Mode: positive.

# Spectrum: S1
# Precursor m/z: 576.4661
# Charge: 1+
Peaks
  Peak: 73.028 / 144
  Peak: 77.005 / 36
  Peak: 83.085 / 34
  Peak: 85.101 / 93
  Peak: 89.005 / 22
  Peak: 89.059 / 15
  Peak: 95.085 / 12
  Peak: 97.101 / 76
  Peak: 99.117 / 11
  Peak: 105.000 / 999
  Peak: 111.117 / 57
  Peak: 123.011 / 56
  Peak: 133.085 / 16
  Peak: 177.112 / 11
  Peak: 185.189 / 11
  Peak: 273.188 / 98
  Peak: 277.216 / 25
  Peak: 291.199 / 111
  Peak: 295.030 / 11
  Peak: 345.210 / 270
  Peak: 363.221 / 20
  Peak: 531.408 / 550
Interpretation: Ion C32H66NO5S+, likely [M+NH4]+ of C32H62O5S; structure open. Class: Carboxylic acids and derivatives. Estimated probability 0.95. Observed at 5.8 min. CE 35.
Annotated peaks: 73.028 C3H5O2+; 85.101 C6H13+; 97.101 C7H13+; 105.000 C3H5O2S+; 111.117 C8H15+; 123.011 C3H7O3S+; 273.188 C15H29O2S+; 291.199 C15H31O3S+; 531.408 C30H59O5S+ (C2H7N lost)

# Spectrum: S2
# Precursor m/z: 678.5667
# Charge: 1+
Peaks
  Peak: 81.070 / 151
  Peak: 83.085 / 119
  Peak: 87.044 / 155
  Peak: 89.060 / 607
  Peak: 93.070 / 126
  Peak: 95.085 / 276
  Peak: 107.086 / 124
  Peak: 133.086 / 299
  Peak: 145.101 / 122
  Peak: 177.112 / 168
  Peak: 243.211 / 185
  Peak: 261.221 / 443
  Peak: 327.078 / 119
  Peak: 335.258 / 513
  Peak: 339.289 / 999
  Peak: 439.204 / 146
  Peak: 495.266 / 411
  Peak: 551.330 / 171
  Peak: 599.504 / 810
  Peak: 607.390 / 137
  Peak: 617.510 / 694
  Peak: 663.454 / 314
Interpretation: Ion C41H76NO6+, likely [M+NH4]+ of C41H72O6; structure open. Class: Glycerolipids. Estimated probability 0.91. Observed at 5.8 min. CE 35.
Annotated peaks: 81.070 C6H9+; 83.085 C6H11+; 87.044 C4H7O2+; 93.070 C7H9+; 95.085 C7H11+; 107.086 C8H11+; 145.101 C11H13+; 243.211 C18H27+; 261.221 C18H29O+; 335.258 C21H35O3+; 339.289 C21H39O3+; 599.504 C39H67O4+ (C2H9NO2 lost)

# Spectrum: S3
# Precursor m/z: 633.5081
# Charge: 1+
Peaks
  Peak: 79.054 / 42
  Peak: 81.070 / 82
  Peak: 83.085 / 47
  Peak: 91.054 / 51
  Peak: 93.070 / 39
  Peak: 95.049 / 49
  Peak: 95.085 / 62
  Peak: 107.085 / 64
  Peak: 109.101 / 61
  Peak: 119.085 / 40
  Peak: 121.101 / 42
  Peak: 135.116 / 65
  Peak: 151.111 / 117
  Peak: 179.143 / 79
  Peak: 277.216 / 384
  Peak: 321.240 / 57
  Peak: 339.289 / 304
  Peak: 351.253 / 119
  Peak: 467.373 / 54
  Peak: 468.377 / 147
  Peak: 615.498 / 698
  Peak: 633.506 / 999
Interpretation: Ion formula C39H69O6+; adduct and structure open. Estimated probability 0.99. Observed at 5.9 min. CE 35.
Annotated peaks: 79.054 C6H7+; 81.070 C6H9+; 83.085 C6H11+; 91.054 C7H7+; 93.070 C7H9+; 95.049 C6H7O+; 95.085 C7H11+; 107.085 C8H11+; 109.101 C8H13+; 119.085 C9H11+; 151.111 C10H15O+; 179.143 C12H19O+; 277.216 C18H29O2+; 339.289 C21H39O3+; 351.253 C21H35O4+; 467.373 C28H51O5+; 615.498 C39H67O5+ (H2O lost); 633.506 precursor

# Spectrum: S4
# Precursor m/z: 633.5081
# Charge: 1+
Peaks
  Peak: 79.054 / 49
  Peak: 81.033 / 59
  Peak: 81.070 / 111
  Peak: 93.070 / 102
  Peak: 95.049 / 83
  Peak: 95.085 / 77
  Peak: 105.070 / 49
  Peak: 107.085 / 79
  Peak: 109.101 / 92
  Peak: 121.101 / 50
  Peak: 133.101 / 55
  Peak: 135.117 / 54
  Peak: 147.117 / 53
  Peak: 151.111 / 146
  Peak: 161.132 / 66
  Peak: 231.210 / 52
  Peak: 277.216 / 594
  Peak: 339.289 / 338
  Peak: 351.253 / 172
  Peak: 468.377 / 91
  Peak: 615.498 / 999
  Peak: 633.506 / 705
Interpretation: Ion formula C39H69O6+; adduct and structure open. Class: Glycerolipids. Estimated probability 0.99. Observed at 6.0 min. CE 35.
Annotated peaks: 79.054 C6H7+; 81.033 C5H5O+; 81.070 C6H9+; 93.070 C7H9+; 95.049 C6H7O+; 95.085 C7H11+; 105.070 C8H9+; 107.085 C8H11+; 109.101 C8H13+; 147.117 C11H15+; 151.111 C10H15O+; 161.132 C12H17+; 231.210 C17H27+; 277.216 C18H29O2+; 339.289 C21H39O3+; 351.253 C21H35O4+; 615.498 C39H67O5+ (H2O lost); 633.506 precursor

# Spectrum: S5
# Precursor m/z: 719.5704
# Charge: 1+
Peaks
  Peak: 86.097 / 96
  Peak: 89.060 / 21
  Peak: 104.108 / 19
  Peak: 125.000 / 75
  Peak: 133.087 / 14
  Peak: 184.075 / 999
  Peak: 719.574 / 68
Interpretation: Ion C39H80N2O7P+, likely [M+H]+ of C39H79N2O7P; structure open. Estimated probability 0.91. Observed at 6.0 min. CE 35.
Annotated peaks: 86.097 C5H12N+; 125.000 C2H6O4P+; 184.075 C12H10NO+; 719.574 precursor

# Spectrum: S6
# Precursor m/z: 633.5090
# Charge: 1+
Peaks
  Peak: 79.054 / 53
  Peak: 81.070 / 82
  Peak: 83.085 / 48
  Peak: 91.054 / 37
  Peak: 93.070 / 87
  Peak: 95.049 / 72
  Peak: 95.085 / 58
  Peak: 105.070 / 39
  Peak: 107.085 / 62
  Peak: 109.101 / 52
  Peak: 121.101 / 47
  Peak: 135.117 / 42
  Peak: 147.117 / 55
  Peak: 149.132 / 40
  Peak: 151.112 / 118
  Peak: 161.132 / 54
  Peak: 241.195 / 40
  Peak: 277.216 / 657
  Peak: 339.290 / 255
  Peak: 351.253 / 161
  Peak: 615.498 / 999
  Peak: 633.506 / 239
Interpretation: Ion formula C39H69O6+; adduct and structure open. Class: Glycerolipids. Estimated probability 0.99. Observed at 6.0 min. CE 35.
Annotated peaks: 79.054 C6H7+; 81.070 C6H9+; 83.085 C6H11+; 93.070 C7H9+; 95.049 C6H7O+; 95.085 C7H11+; 107.085 C8H11+; 109.101 C8H13+; 147.117 C11H15+; 149.132 C11H17+; 151.112 C10H15O+; 161.132 C12H17+; 277.216 C18H29O2+; 339.290 C21H39O3+; 351.253 C21H35O4+; 615.498 C39H67O5+ (H2O lost); 633.506 precursor

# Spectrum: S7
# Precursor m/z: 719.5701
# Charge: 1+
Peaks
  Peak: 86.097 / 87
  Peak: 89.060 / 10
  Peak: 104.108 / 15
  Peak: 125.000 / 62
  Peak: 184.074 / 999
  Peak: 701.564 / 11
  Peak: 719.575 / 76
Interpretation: Ion C39H80N2O7P+, likely [M+H]+ of C39H79N2O7P; structure open. Estimated probability 0.91. Observed at 6.1 min. CE 35.
Annotated peaks: 86.097 C5H12N+; 125.000 C2H6O4P+; 184.074 C12H10NO+; 719.575 precursor

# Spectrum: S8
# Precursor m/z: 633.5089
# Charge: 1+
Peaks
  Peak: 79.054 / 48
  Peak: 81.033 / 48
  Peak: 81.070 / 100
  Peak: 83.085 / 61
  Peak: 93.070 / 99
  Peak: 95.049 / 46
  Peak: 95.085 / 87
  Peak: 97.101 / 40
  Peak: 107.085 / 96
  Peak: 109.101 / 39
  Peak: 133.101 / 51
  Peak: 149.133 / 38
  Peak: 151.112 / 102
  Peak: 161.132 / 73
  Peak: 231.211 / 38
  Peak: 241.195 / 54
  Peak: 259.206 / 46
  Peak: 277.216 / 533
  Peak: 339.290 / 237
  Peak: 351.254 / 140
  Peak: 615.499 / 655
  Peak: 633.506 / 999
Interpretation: Ion formula C39H69O6+; adduct and structure open. Class: Glycerolipids. Estimated probability 0.99. Observed at 6.1 min. CE 35.
Annotated peaks: 79.054 C6H7+; 81.033 C5H5O+; 81.070 C6H9+; 83.085 C6H11+; 93.070 C7H9+; 95.049 C6H7O+; 95.085 C7H11+; 97.101 C7H13+; 107.085 C8H11+; 109.101 C8H13+; 149.133 C11H17+; 151.112 C10H15O+; 161.132 C12H17+; 231.211 C17H27+; 241.195 C18H25+; 259.206 C18H27O+; 277.216 C18H29O2+; 339.290 C21H39O3+; 351.254 C21H35O4+; 615.499 C39H67O5+ (H2O lost); 633.506 precursor

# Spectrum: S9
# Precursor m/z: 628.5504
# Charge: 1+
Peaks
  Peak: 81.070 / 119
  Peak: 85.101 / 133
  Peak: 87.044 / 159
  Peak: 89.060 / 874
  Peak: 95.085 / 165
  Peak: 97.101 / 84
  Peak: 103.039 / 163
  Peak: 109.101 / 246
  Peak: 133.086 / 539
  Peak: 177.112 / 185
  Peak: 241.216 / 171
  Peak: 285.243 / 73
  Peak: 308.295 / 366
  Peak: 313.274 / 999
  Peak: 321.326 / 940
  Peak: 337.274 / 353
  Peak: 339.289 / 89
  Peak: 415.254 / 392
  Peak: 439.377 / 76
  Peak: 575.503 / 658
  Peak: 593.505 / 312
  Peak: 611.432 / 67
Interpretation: Ion formula C37H74NO6+; adduct and structure open. Estimated probability 0.94. Observed at 6.2 min. CE 35.
Annotated peaks: 81.070 C6H9+; 85.101 C6H13+; 87.044 C4H7O2+; 95.085 C7H11+; 97.101 C7H13+; 103.039 C4H7O3+; 109.101 C8H13+; 241.216 C15H29O2+; 285.243 C17H33O3+; 308.295 C20H38NO+; 313.274 C19H37O3+; 337.274 C21H37O3+; 339.289 C21H39O3+; 439.377 C27H51O4+; 575.503 C37H67O4+ (2 H2O + NH3 lost)

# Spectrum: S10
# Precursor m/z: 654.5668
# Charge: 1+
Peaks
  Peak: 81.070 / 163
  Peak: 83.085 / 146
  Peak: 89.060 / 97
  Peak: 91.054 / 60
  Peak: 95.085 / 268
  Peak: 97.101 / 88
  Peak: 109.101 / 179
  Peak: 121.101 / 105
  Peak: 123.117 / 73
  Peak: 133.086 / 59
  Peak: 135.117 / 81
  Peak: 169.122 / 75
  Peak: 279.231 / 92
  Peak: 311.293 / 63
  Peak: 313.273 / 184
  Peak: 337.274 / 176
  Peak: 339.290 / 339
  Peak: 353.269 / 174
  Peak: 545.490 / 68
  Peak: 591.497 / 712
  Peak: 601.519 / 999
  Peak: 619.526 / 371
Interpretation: Ion formula C39H76NO6+; adduct and structure open. Estimated probability 0.98. Observed at 6.2 min. CE 35.
Annotated peaks: 81.070 C6H9+; 83.085 C6H11+; 91.054 C7H7+; 95.085 C7H11+; 97.101 C7H13+; 109.101 C8H13+; 123.117 C9H15+; 169.122 C10H17O2+; 279.231 C18H31O2+; 311.293 C20H39O2+; 313.273 C19H37O3+; 337.274 C21H37O3+; 339.290 C21H39O3+; 353.269 C21H37O4+; 545.490 C36H65O3+; 591.497 C37H67O5+ (C2H9NO lost); 601.519 C39H69O4+ (2 H2O + NH3 lost); 619.526 C39H71O5+ (H2O + NH3 lost)

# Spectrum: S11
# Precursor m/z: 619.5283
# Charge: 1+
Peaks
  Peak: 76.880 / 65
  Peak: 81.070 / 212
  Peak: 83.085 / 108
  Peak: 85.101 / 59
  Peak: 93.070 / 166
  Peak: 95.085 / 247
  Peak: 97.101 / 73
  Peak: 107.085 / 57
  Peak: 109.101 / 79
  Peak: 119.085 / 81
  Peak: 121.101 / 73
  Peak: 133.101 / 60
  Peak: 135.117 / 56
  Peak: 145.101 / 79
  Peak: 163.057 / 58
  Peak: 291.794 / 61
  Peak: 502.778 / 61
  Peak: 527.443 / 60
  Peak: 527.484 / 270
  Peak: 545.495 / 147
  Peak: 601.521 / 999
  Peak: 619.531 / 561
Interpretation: Best ion formula, uncertain: C39H71O5+. Estimated probability 0.80. Observed at 6.2 min. CE 35.
Annotated peaks: 81.070 C6H9+; 83.085 C6H11+; 85.101 C6H13+; 93.070 C7H9+; 95.085 C7H11+; 97.101 C7H13+; 107.085 C8H11+; 109.101 C8H13+; 119.085 C9H11+; 145.101 C11H13+; 527.484 C36H63O2+ (C3H8O3 lost); 601.521 C39H69O4+ (H2O lost); 619.531 precursor

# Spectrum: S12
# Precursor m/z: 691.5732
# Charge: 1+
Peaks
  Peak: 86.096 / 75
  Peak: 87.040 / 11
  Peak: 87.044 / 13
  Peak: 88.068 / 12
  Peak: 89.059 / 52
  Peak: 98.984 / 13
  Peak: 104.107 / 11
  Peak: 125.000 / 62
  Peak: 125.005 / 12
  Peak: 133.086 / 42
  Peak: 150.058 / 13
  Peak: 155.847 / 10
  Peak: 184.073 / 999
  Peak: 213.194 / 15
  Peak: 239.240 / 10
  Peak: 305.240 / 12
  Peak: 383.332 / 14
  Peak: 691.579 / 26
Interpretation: Ion C38H80N2O6P+, likely [M+H]+ of C38H79N2O6P; structure open. Class: Sphingolipids. Estimated probability 0.91. Observed at 6.2 min. CE 35.
Annotated peaks: 86.096 C5H12N+; 125.000 C2H6O4P+; 184.073 C5H15NO4P+; 691.579 precursor

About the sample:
Organism: Homo sapiens
Instrument: Obitrap ID-X Tribrid
This injection: decomposition stage: Skeletonised; clinical group: deceased body donor; material: tibial bone; time: 872 days post-mortem; method: reversed-phase C18, positive ESI, lipidomics
Dataset: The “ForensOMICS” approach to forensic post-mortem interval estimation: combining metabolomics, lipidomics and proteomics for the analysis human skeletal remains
